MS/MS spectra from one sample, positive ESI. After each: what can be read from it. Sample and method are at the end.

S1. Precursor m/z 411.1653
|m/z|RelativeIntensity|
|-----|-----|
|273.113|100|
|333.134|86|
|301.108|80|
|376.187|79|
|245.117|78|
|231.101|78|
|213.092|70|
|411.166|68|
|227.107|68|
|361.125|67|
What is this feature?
Likely formula C20H26O9 ([M+H]+, ion C20H27O9+). Eluted at 407 s.
Assigned peaks: 213.092 C14H13O2+ | 227.107 C15H15O2+ | 245.117 C15H17O3+ | 273.113 C16H17O4+ | 301.108 C17H17O5+ | 333.134 C18H21O6+ | 411.166 precursor

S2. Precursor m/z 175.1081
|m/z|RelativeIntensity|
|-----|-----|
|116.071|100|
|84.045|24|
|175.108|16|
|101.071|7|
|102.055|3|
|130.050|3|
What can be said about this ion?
Likely formula C7H14N2O3 ([M+H]+, ion C7H15N2O3+). Class: Carboxylic acids and derivatives. Eluted at 37 s.
Assigned peaks: 84.045 C4H6NO+ | 101.071 C4H9N2O+ | 116.071 C5H10NO2+ | 175.108 precursor
Chance of each structure for C7H14N2O3 [M+H]+: 34% 2-[(4-amino-4-oxobutan-2-yl)amino]propanoic acid, CC(CC(N)=O)NC(C)C(=O)O | 3% methyl 3-[(3-amino-3-oxopropyl)amino]propanoate, COC(=O)CCNCCC(N)=O | 3% Glutamine, N-ethyl-, CCNC(CCC(N)=O)C(=O)O | 60% none of these

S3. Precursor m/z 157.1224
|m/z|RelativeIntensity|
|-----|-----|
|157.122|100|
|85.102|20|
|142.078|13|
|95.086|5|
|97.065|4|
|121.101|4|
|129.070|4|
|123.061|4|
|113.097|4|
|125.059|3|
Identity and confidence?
The ion is C9H17O2+. Eluted at 484 s.
Assigned peaks: 85.102 C6H13+ | 95.086 C7H11+ | 97.065 C6H9O+ | 113.097 C7H13O+ | 121.101 C9H13+ | 157.122 precursor
Chance of each structure: 5% ethenyl heptanoate, C=COC(=O)CCCCCC as [M+H]+ | 5% 2-hydroxyethyl heptanoate, CCCCCCC(=O)OCCO as [M+H-H2O]+ | 90% none of these

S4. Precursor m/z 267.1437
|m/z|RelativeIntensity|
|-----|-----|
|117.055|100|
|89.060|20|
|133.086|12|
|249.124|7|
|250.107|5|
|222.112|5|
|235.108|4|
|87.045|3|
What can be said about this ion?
Likely formula C11H22O7 ([M+H]+, ion C11H23O7+). Class: Carboxylic acids and derivatives. Eluted at 201 s.
Assigned peaks: 89.060 C4H9O2+ | 117.055 C5H9O3+ | 133.086 C6H13O3+
Chance of each structure for C11H22O7 [M+H]+: 22% COC(=O)COCCOCCOCCOCCO | 78% none of these

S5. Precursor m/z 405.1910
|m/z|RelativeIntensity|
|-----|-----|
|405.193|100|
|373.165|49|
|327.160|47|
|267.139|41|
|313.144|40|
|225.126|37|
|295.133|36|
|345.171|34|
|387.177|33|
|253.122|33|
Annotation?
The ion is C22H29O7+. Eluted at 524 s.
Assigned peaks: 253.122 C17H17O2+ | 267.139 C18H19O2+ | 295.133 C19H19O3+ | 313.144 C19H21O4+ | 327.160 C20H23O4+ | 345.171 C20H25O5+ | 373.165 C21H25O6+ | 405.193 precursor

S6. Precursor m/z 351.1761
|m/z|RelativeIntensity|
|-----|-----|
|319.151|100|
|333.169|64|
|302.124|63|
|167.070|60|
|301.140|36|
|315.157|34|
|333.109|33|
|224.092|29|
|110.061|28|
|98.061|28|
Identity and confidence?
Likely formula C14H26N2O8 ([M+H]+, ion C14H27N2O8+). Class: Organooxygen compounds. Eluted at 56 s.
Assigned peaks: 98.061 C5H8NO+ | 110.061 C6H8NO+ | 167.070 C9H11O3+ | 224.092 C11H14NO4+ | 301.140 C13H21N2O6+ | 302.124 C13H20NO7+ | 315.157 C14H23N2O6+ | 319.151 C13H23N2O7+

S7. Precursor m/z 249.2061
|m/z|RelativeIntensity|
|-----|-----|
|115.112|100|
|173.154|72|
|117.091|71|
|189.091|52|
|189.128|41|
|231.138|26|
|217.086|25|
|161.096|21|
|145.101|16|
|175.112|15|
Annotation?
Likely formula C13H28O4 ([M+H]+, ion C13H29O4+). Class: Organooxygen compounds. Eluted at 484 s.
Assigned peaks: 115.112 C7H15O+ | 117.091 C6H13O2+ | 173.154 C10H21O2+

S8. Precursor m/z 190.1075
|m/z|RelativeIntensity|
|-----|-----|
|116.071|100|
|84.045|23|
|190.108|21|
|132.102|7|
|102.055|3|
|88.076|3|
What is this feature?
The ion is C8H16NO4+. Eluted at 53 s.
Assigned peaks: 84.045 C4H6NO+ | 116.071 C5H10NO2+ | 132.102 C6H14NO2+ | 190.108 precursor

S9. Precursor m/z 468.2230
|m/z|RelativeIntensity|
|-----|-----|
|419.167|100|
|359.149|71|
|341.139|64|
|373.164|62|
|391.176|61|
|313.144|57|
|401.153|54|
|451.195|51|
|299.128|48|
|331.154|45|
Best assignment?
Not annotated. Eluted at 516 s.

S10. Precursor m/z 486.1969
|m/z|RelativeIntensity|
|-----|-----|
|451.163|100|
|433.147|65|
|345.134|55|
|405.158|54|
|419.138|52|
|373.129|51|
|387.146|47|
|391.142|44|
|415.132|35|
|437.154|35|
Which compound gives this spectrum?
Likely formula C22H28O11 ([M+NH4]+, ion C22H32NO11+). Eluted at 284 s.
Assigned peaks: 345.134 C19H21O6+ | 373.129 C20H21O7+ | 387.146 C21H23O7+ | 451.163 C22H27O10+

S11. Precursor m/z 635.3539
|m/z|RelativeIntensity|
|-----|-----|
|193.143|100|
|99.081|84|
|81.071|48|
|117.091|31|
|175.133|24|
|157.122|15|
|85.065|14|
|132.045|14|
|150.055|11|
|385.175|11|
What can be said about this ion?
Likely formula C33H50N2O10 ([M+H]+, ion C33H51N2O10+). Class: Benzene and substituted derivatives. Eluted at 536 s.
Assigned peaks: 81.071 C6H9+ | 85.065 C5H9O+ | 99.081 C6H11O+ | 117.091 C6H13O2+ | 132.045 C8H6NO+ | 150.055 C8H8NO2+ | 157.122 C9H17O2+ | 175.133 C9H19O3+ | 193.143 C9H21O4+ | 385.175 C18H27NO8+•

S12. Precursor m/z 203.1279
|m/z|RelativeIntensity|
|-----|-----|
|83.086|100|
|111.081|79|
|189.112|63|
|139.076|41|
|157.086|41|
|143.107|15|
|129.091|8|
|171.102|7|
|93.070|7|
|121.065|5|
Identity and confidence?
Likely formula C10H18O4 ([M+H]+, ion C10H19O4+). Class: Fatty Acyls. Eluted at 492 s.
Assigned peaks: 83.086 C6H11+ | 93.070 C7H9+ | 111.081 C7H11O+ | 121.065 C8H9O+ | 129.091 C7H13O2+ | 139.076 C8H11O2+ | 143.107 C8H15O2+ | 157.086 C8H13O3+ | 171.102 C9H15O3+ | 189.112 C9H17O4+
Chance of each structure for C10H18O4 [M+H]+: 18% 8-ethoxy-8-oxooctanoic acid, CCOC(=O)CCCCCCC(=O)O | 13% Dimethyl suberate, COC(=O)CCCCCCC(=O)OC | 9% Sebacic acid, O=C(O)CCCCCCCCC(=O)O | 8% COC(=O)CCCCCCCC(=O)O | 52% none of these

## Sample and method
Source given for the study: environmental samples
Acquired on: Q Exactive
Study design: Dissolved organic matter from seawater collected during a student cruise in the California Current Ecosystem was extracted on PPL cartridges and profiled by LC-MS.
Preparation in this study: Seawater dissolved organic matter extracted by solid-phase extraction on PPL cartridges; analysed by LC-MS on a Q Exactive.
Material: seawater dissolved organic matter
Setting: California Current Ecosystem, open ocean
Extract: solid-phase extraction, PPL cartridge
Title: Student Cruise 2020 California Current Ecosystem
